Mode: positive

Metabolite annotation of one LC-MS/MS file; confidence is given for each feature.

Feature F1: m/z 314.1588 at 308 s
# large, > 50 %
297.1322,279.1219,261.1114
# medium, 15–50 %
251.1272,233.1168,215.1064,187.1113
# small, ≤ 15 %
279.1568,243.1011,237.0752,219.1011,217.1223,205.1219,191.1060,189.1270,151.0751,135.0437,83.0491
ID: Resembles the [M+NH4]+ spectrum of Ambrosic acid (C=C(C(=O)O)C1CC2(C)C(=O)CCC23OC1CC3C, m/z 282.1700); the precursor differs by +O2. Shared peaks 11, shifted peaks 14. That gives C15H20O6 ([M+NH4]+). Treat the relationship as a lead only.

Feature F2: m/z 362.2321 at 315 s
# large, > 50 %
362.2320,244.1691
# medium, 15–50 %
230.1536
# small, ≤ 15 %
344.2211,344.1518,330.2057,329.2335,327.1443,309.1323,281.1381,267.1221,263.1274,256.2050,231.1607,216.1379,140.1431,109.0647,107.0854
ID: Main product ions: 344.2211 C21H30NO3+, 244.1691 C16H22NO+, 230.1536 C15H20NO+, 216.1379 C14H18NO+. The ion is C21H32NO4+.

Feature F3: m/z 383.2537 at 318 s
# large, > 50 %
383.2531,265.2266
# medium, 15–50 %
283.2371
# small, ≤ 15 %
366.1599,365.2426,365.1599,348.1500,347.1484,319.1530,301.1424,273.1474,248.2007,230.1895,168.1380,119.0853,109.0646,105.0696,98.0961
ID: Main product ions: 283.2371 C16H31N2O2+, 265.2266 C16H29N2O+. C20H35N2O5+; most likely C20H34N2O5 as [M+H]+. No structure assigned.

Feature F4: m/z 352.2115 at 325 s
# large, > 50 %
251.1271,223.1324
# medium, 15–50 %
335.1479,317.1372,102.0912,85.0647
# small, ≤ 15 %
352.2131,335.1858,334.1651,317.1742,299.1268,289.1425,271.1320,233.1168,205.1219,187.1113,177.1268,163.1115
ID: The ion is C19H30NO5+.

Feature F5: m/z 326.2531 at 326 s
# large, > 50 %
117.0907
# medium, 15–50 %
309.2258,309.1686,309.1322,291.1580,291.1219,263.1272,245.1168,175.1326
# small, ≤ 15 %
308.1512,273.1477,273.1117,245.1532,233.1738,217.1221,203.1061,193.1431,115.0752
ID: C15H36NO6+; most likely C15H32O6 as [M+NH4]+. No structure assigned.
